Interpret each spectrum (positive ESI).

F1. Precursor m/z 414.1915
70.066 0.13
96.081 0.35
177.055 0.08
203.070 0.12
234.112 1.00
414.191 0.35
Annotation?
Ion formula probably C23H28NO6+. Confidence 0.73. Elutes at 285 s.
Fragment ions: 70.066 C4H8N+; 96.081 C6H10N+; 177.055 C10H9O3+; 203.070 C12H11O3+; 234.112 C13H16NO3+; 414.191 C23H28NO6+ precursor

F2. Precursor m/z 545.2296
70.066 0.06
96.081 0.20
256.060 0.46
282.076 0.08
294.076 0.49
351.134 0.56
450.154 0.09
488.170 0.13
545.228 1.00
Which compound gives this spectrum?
Not annotated. Elutes at 316 s.

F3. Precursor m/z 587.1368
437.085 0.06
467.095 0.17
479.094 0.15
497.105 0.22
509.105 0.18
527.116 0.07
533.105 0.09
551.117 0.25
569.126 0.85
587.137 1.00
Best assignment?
[M+Na]+ of C26H28O14. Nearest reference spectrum Schaftoside, O=c1cc(-c2ccc(O)cc2)oc2c(C3OCC(O)C(O)C3O)c(O)c(C3OC(CO)C(O)C(O)C3O)c(O)c12; the fit is partial, so an isomer is as likely. Ambiguous: Isoschaftoside (O=c1cc(-c2ccc(O)cc2)oc2c(C3OC(CO)C(O)C(O)C3O)c(O)c(C3OCC(O)C(O)C3O)c(O)c12) fits too. Elutes at 248 s.
Fragment ions: 437.085 C21H18NaO9+; 467.095 C22H20NaO10+; 479.094 C23H20NaO10+; 497.105 C23H22NaO11+ (C3H6O3 lost); 509.105 C24H22NaO11+ (C2H6O3 lost); 527.116 C24H24NaO12+ (C2H4O2 lost); 569.126 C26H26NaO13+ (H2O lost); 587.137 C26H28NaO14+ precursor

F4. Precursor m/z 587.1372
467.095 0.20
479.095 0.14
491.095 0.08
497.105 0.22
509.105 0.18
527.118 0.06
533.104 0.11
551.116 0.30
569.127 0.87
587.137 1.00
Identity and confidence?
Tentative: Schaftoside (C26H28O14, [M+Na]+), O=c1cc(-c2ccc(O)cc2)oc2c(C3OCC(O)C(O)C3O)c(O)c(C3OC(CO)C(O)C(O)C3O)c(O)c12, or a close isomer. Alternative with the same formula: Isoschaftoside (O=c1cc(-c2ccc(O)cc2)oc2c(C3OC(CO)C(O)C(O)C3O)c(O)c(C3OCC(O)C(O)C3O)c(O)c12). Elutes at 246 s.
Fragment ions: 467.095 C22H20NaO10+; 479.095 C23H20NaO10+; 497.105 C23H22NaO11+ (C3H6O3 lost); 509.105 C24H22NaO11+ (C2H6O3 lost); 569.127 C26H26NaO13+ (H2O lost); 587.137 C26H28NaO14+ precursor

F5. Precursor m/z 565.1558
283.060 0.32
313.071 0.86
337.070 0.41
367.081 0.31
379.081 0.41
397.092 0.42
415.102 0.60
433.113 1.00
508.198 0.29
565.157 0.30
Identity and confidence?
Ion C26H29O14+, likely [M+H]+ of C26H28O14; structure open. Confidence 0.95. Elutes at 261 s.
Chance of each structure for C26H28O14 [M+H]+: O=c1cc(-c2ccc(O)cc2)oc2c(C3OC(CO)C(O)C(O)C3OC3OCC(O)C(O)C3O)c(O)cc(O)c12, p=0.34; Isovitexin 2''-O-arabinoside, O=c1cc(-c2ccc(O)cc2)oc2cc(O)c(C3OC(CO)C(O)C(O)C3OC3OCC(O)C(O)C3O)c(O)c12, p=0.13; none of these, p=0.53
Fragment ions: 283.060 C16H11O5+; 313.071 C17H13O6+; 337.070 C19H13O6+; 367.081 C20H15O7+; 397.092 C21H17O8+; 415.102 C21H19O9+; 433.113 C21H21O10+; 565.157 C26H29O14+ precursor

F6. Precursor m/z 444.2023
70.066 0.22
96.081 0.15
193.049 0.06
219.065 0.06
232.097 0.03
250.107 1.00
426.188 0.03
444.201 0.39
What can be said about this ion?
Best formula C24H29NO7 as [M+H]+; not identified further. Elutes at 305 s.
Fragment ions: 70.066 C4H8N+; 96.081 C6H10N+; 193.049 C10H9O4+; 219.065 C12H11O4+; 250.107 C13H16NO4+; 444.201 C24H30NO7+ precursor

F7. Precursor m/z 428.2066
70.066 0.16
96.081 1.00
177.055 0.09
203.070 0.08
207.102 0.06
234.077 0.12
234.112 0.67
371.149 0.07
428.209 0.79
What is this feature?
Formula only (level 4): ion C24H30NO6+; adduct uncertain. Elutes at 276 s.
Fragment ions: 70.066 C4H8N+; 96.081 C6H10N+; 177.055 C10H9O3+; 203.070 C12H11O3+; 207.102 C12H15O3+; 234.077 C12H12NO4+; 234.112 C13H16NO3+; 371.149 C21H23O6+ (C3H7N lost); 428.209 C24H30NO6+ precursor

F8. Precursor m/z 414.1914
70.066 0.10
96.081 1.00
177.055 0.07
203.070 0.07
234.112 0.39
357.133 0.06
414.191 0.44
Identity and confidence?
Ion formula probably C23H28NO6+. Confidence 0.73. Elutes at 277 s.
Fragment ions: 70.066 C4H8N+; 96.081 C6H10N+; 177.055 C10H9O3+; 203.070 C12H11O3+; 234.112 C13H16NO3+; 357.133 C20H21O6+ (C3H7N lost); 414.191 C23H28NO6+ precursor

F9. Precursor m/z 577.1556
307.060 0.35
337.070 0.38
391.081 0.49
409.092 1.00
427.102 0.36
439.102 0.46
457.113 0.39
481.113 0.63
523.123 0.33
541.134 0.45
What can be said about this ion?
Ion formula C27H29O14+; adduct and structure open. Confidence 1.00. Elutes at 282 s.
Fragment ions: 307.060 C18H11O5+; 337.070 C19H13O6+; 409.092 C22H17O8+; 427.102 C22H19O9+; 439.102 C23H19O9+; 457.113 C23H21O10+; 481.113 C25H21O10+ (C2H8O4 lost); 523.123 C27H23O11+ (3 H2O lost); 541.134 C27H25O12+ (2 H2O lost)

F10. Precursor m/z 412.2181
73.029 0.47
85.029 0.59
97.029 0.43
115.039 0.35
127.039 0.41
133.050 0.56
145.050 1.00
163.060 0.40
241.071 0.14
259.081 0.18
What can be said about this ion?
Ion formula C17H34NO10+; adduct and structure open. Confidence 1.00. Elutes at 251 s.
Fragment ions: 73.029 C3H5O2+; 85.029 C4H5O2+; 97.029 C5H5O2+; 115.039 C5H7O3+; 127.039 C6H7O3+; 133.050 C5H9O4+; 145.050 C6H9O4+; 163.060 C6H11O5+

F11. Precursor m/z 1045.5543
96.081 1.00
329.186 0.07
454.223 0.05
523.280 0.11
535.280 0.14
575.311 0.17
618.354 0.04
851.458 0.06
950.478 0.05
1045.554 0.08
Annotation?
No annotation. Elutes at 284 s.

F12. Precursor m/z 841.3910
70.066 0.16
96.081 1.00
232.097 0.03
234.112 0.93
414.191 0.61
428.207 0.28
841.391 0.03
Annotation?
No confident match or formula. Elutes at 276 s.

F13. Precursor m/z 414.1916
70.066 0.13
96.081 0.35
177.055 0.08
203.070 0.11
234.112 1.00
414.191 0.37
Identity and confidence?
Ion formula probably C23H28NO6+. Confidence 0.73. Elutes at 287 s.
Fragment ions: 70.066 C4H8N+; 96.081 C6H10N+; 177.055 C10H9O3+; 203.070 C12H11O3+; 234.112 C13H16NO3+; 414.191 C23H28NO6+ precursor

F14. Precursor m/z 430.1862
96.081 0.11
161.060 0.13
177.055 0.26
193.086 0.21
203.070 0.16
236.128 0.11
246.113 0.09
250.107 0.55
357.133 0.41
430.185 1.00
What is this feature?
Best formula C23H27NO7 as [M+H]+; not identified further. Elutes at 287 s.
Fragment ions: 96.081 C6H10N+; 161.060 C10H9O2+; 177.055 C10H9O3+; 193.086 C11H13O3+; 203.070 C12H11O3+; 236.128 C13H18NO3+; 246.113 C14H16NO3+; 250.107 C13H16NO4+; 357.133 C20H21O6+ (C3H7NO lost); 430.185 C23H28NO7+ precursor

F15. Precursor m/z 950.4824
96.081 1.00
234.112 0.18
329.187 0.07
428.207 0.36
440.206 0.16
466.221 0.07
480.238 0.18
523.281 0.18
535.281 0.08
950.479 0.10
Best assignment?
No annotation. Elutes at 310 s.

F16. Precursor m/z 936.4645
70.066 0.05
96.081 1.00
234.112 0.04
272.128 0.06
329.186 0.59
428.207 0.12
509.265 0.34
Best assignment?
Unknown. Elutes at 256 s.

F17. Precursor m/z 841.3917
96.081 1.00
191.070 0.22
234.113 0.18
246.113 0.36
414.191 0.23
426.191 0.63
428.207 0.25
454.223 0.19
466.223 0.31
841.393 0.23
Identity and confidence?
Unknown. Elutes at 290 s.

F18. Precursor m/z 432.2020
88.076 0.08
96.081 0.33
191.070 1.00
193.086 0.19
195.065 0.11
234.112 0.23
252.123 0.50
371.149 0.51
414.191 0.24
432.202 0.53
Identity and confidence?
Ion formula C23H30NO7+; adduct and structure open. Confidence 0.92. Elutes at 262 s.
Fragment ions: 88.076 C4H10NO+; 96.081 C6H10N+; 191.070 C11H11O3+; 193.086 C11H13O3+; 195.065 C10H11O4+; 234.112 C13H16NO3+; 252.123 C13H18NO4+; 371.149 C21H23O6+ (C2H7NO lost); 414.191 C23H28NO6+ (H2O lost); 432.202 C23H30NO7+ precursor

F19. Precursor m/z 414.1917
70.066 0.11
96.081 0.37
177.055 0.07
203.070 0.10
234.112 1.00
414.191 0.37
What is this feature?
Ion formula probably C23H28NO6+. Confidence 0.73. Elutes at 289 s.
Fragment ions: 70.066 C4H8N+; 96.081 C6H10N+; 177.055 C10H9O3+; 203.070 C12H11O3+; 234.112 C13H16NO3+; 414.191 C23H28NO6+ precursor

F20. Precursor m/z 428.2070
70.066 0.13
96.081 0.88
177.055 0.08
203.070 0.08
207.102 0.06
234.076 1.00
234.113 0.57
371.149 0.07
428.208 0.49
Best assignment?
Level 4: C24H30NO6+. Elutes at 274 s.
Fragment ions: 70.066 C4H8N+; 96.081 C6H10N+; 177.055 C10H9O3+; 203.070 C12H11O3+; 207.102 C12H15O3+; 234.076 C12H12NO4+; 234.113 C13H16NO3+; 371.149 C21H23O6+ (C3H7N lost); 428.208 C24H30NO6+ precursor

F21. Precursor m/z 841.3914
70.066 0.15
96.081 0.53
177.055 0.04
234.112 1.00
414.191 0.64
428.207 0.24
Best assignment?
Not annotated. Elutes at 269 s.

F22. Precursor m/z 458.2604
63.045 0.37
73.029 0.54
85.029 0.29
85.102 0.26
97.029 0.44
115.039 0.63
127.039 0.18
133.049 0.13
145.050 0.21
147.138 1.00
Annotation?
Ion C19H40NO11+, likely [M+NH4]+ of C19H36O11; structure open. Confidence 0.98. Elutes at 300 s.
Fragment ions: 63.045 C2H7O2+; 73.029 C3H5O2+; 85.029 C4H5O2+; 85.102 C6H13+; 97.029 C5H5O2+; 115.039 C5H7O3+; 127.039 C6H7O3+; 133.049 C5H9O4+; 145.050 C6H9O4+; 147.138 C8H19O2+

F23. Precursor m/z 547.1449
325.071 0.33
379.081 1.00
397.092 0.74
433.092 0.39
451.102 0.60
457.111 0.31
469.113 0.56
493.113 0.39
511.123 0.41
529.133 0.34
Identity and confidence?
Ion formula C26H27O13+; adduct and structure open. Likely class: Flavonoids. Confidence 1.00. Elutes at 246 s.
Fragment ions: 325.071 C18H13O6+; 379.081 C21H15O7+; 397.092 C21H17O8+; 433.092 C24H17O8+; 451.102 C24H19O9+ (C2H8O4 lost); 469.113 C24H21O10+ (C2H6O3 lost); 493.113 C26H21O10+ (3 H2O lost); 511.123 C26H23O11+ (2 H2O lost); 529.133 C26H25O12+ (H2O lost)

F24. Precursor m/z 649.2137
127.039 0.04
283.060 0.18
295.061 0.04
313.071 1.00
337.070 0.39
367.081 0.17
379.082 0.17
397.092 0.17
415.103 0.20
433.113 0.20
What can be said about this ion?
Ion C31H37O15+, likely [M+H]+ of C31H36O15; structure open. Confidence 0.96. Elutes at 317 s.
Fragment ions: 127.039 C6H7O3+; 283.060 C16H11O5+; 295.061 C17H11O5+; 313.071 C17H13O6+; 337.070 C19H13O6+; 367.081 C20H15O7+; 379.082 C21H15O7+; 397.092 C21H17O8+; 415.103 C21H19O9+; 433.113 C21H21O10+

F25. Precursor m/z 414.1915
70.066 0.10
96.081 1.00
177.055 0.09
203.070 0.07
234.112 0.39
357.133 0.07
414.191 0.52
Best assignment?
Ion formula probably C23H28NO6+. Confidence 0.73. Elutes at 278 s.
Fragment ions: 70.066 C4H8N+; 96.081 C6H10N+; 177.055 C10H9O3+; 203.070 C12H11O3+; 234.112 C13H16NO3+; 357.133 C20H21O6+ (C3H7N lost); 414.191 C23H28NO6+ precursor

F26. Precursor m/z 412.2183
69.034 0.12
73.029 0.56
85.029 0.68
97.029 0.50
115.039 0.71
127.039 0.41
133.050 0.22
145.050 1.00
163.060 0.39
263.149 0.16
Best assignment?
Putatively 3-Hexenylvicianoside (C17H30O10, [M+NH4]+): C1(O)C(COC2OCC(O)C(O)C2O)OC(OCCC=CCC)C(O)C1O Isomers are not excluded. Elutes at 255 s.
Fragment ions: 69.034 C4H5O+; 73.029 C3H5O2+; 85.029 C4H5O2+; 97.029 C5H5O2+; 115.039 C5H7O3+; 127.039 C6H7O3+; 133.050 C5H9O4+; 145.050 C6H9O4+; 163.060 C6H11O5+; 263.149 C12H23O6+

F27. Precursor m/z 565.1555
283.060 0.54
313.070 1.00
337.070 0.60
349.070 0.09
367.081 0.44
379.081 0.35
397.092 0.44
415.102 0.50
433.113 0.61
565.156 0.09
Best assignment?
Ion C26H29O14+, likely [M+H]+ of C26H28O14; structure open. Confidence 0.98. Elutes at 256 s.
Chance of each structure for C26H28O14 [M+H]+: O=c1cc(-c2ccc(O)cc2)oc2c(C3OC(CO)C(O)C(O)C3OC3OCC(O)C(O)C3O)c(O)cc(O)c12, p=0.34; Isovitexin 2''-O-arabinoside, O=c1cc(-c2ccc(O)cc2)oc2cc(O)c(C3OC(CO)C(O)C(O)C3OC3OCC(O)C(O)C3O)c(O)c12, p=0.13; none of these, p=0.53
Fragment ions: 283.060 C16H11O5+; 313.070 C17H13O6+; 337.070 C19H13O6+; 367.081 C20H15O7+; 397.092 C21H17O8+; 415.102 C21H19O9+; 433.113 C21H21O10+; 565.156 C26H29O14+ precursor

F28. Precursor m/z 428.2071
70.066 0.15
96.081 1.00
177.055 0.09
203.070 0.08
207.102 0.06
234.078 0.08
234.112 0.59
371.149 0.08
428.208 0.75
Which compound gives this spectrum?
Formula only (level 4): ion C24H30NO6+; adduct uncertain. Elutes at 272 s.
Fragment ions: 70.066 C4H8N+; 96.081 C6H10N+; 177.055 C10H9O3+; 203.070 C12H11O3+; 207.102 C12H15O3+; 234.112 C13H16NO3+; 371.149 C21H23O6+ (C3H7N lost); 428.208 C24H30NO6+ precursor

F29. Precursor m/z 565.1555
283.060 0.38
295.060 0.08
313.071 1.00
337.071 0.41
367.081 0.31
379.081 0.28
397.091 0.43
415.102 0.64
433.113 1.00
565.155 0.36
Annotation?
Ion C26H29O14+, likely [M+H]+ of C26H28O14; structure open. Confidence 0.98. Elutes at 260 s.
Chance of each structure for C26H28O14 [M+H]+: O=c1cc(-c2ccc(O)cc2)oc2c(C3OC(CO)C(O)C(O)C3OC3OCC(O)C(O)C3O)c(O)cc(O)c12, p=0.34; Isovitexin 2''-O-arabinoside, O=c1cc(-c2ccc(O)cc2)oc2cc(O)c(C3OC(CO)C(O)C(O)C3OC3OCC(O)C(O)C3O)c(O)c12, p=0.13; none of these, p=0.53
Fragment ions: 283.060 C16H11O5+; 295.060 C17H11O5+; 313.071 C17H13O6+; 337.071 C19H13O6+; 367.081 C20H15O7+; 397.091 C21H17O8+; 415.102 C21H19O9+; 433.113 C21H21O10+; 565.155 C26H29O14+ precursor

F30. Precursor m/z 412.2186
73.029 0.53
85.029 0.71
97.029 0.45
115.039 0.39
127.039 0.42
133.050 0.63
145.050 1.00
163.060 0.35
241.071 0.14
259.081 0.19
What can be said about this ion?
C17H30O10, seen as [M+NH4]+. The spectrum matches 3-Hexenylvicianoside, CCC=CCCOC1OC(COC2OCC(O)C(O)C2O)C(O)C(O)C1O (MSI level 2). Isomers are not excluded. Elutes at 250 s.
Fragment ions: 73.029 C3H5O2+; 85.029 C4H5O2+; 97.029 C5H5O2+; 115.039 C5H7O3+; 127.039 C6H7O3+; 133.050 C5H9O4+; 145.050 C6H9O4+; 163.060 C6H11O5+

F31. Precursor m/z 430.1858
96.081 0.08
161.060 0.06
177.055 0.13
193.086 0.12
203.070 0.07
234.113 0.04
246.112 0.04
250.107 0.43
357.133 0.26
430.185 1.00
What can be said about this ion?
Formula only (level 4): C23H27NO7, [M+H]+. Elutes at 286 s.
Fragment ions: 96.081 C6H10N+; 161.060 C10H9O2+; 177.055 C10H9O3+; 193.086 C11H13O3+; 203.070 C12H11O3+; 234.113 C13H16NO3+; 246.112 C14H16NO3+; 250.107 C13H16NO4+; 357.133 C20H21O6+ (C3H7NO lost); 430.185 C23H28NO7+ precursor

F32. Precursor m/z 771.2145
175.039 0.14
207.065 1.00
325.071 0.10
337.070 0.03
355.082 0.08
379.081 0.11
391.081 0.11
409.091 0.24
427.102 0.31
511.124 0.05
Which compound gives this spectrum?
Ion formula C37H39O18+; adduct and structure open. Confidence 1.00. Elutes at 310 s.
Fragment ions: 175.039 C10H7O3+; 207.065 C11H11O4+; 325.071 C18H13O6+; 355.082 C19H15O7+; 379.081 C21H15O7+; 391.081 C22H15O7+; 409.091 C22H17O8+; 427.102 C22H19O9+; 511.124 C26H23O11+

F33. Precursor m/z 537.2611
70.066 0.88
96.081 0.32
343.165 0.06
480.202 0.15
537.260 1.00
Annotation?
No annotation. Elutes at 292 s.

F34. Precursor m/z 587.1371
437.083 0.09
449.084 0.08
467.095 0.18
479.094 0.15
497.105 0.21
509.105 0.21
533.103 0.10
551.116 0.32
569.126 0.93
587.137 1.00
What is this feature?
Formula C26H28O14, ion [M+Na]+. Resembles Schaftoside (O=c1cc(-c2ccc(O)cc2)oc2c(C3OCC(O)C(O)C3O)c(O)c(C3OC(CO)C(O)C(O)C3O)c(O)c12) but not peak for peak; possibly an isomer. Alternative with the same formula: Isoschaftoside (O=c1cc(-c2ccc(O)cc2)oc2c(C3OC(CO)C(O)C(O)C3O)c(O)c(C3OCC(O)C(O)C3O)c(O)c12). Elutes at 245 s.
Fragment ions: 449.084 C22H18NaO9+; 467.095 C22H20NaO10+; 479.094 C23H20NaO10+; 497.105 C23H22NaO11+ (C3H6O3 lost); 509.105 C24H22NaO11+ (C2H6O3 lost); 569.126 C26H26NaO13+ (H2O lost); 587.137 C26H28NaO14+ precursor

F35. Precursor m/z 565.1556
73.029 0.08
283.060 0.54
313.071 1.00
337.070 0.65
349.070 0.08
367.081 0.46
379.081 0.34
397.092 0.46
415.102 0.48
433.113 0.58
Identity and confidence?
Ion C26H29O14+, likely [M+H]+ of C26H28O14; structure open. Confidence 0.97. Elutes at 255 s.
Chance of each structure for C26H28O14 [M+H]+: O=c1cc(-c2ccc(O)cc2)oc2c(C3OC(CO)C(O)C(O)C3OC3OCC(O)C(O)C3O)c(O)cc(O)c12, p=0.34; Isovitexin 2''-O-arabinoside, O=c1cc(-c2ccc(O)cc2)oc2cc(O)c(C3OC(CO)C(O)C(O)C3OC3OCC(O)C(O)C3O)c(O)c12, p=0.13; none of these, p=0.53
Fragment ions: 73.029 C3H5O2+; 283.060 C16H11O5+; 313.071 C17H13O6+; 337.070 C19H13O6+; 367.081 C20H15O7+; 397.092 C21H17O8+; 415.102 C21H19O9+; 433.113 C21H21O10+

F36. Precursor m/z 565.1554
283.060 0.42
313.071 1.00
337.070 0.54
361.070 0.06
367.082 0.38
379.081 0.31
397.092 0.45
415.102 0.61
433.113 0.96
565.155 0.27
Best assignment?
Ion C26H29O14+, likely [M+H]+ of C26H28O14; structure open. Confidence 0.99. Elutes at 257 s.
Chance of each structure for C26H28O14 [M+H]+: O=c1cc(-c2ccc(O)cc2)oc2c(C3OC(CO)C(O)C(O)C3OC3OCC(O)C(O)C3O)c(O)cc(O)c12, p=0.34; Isovitexin 2''-O-arabinoside, O=c1cc(-c2ccc(O)cc2)oc2cc(O)c(C3OC(CO)C(O)C(O)C3OC3OCC(O)C(O)C3O)c(O)c12, p=0.13; none of these, p=0.53
Fragment ions: 283.060 C16H11O5+; 313.071 C17H13O6+; 337.070 C19H13O6+; 367.082 C20H15O7+; 397.092 C21H17O8+; 415.102 C21H19O9+; 433.113 C21H21O10+; 565.155 C26H29O14+ precursor

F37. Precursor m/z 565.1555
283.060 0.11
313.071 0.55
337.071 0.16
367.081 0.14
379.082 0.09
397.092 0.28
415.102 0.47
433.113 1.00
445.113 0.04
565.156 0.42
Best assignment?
Ion C26H29O14+, likely [M+H]+ of C26H28O14; structure open. Confidence 1.00. Elutes at 258 s.
Chance of each structure for C26H28O14 [M+H]+: O=c1cc(-c2ccc(O)cc2)oc2c(C3OC(CO)C(O)C(O)C3OC3OCC(O)C(O)C3O)c(O)cc(O)c12, p=0.34; Isovitexin 2''-O-arabinoside, O=c1cc(-c2ccc(O)cc2)oc2cc(O)c(C3OC(CO)C(O)C(O)C3OC3OCC(O)C(O)C3O)c(O)c12, p=0.13; none of these, p=0.53
Fragment ions: 283.060 C16H11O5+; 313.071 C17H13O6+; 337.071 C19H13O6+; 367.081 C20H15O7+; 397.092 C21H17O8+; 415.102 C21H19O9+; 433.113 C21H21O10+; 445.113 C22H21O10+; 565.156 C26H29O14+ precursor

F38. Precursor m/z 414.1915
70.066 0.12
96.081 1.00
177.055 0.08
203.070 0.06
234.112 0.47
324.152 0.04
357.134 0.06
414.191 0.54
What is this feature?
Ion formula probably C23H28NO6+. Confidence 0.73. Elutes at 280 s.
Fragment ions: 70.066 C4H8N+; 96.081 C6H10N+; 177.055 C10H9O3+; 203.070 C12H11O3+; 234.112 C13H16NO3+; 357.134 C20H21O6+ (C3H7N lost); 414.191 C23H28NO6+ precursor

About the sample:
Organism or sample type: Areca catechu
Acquired on: Orbitrap Fusion
Material: leaf
Setting: botanical garden, adult live plants
Dataset: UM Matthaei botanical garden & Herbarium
Keywords: Plant peptides
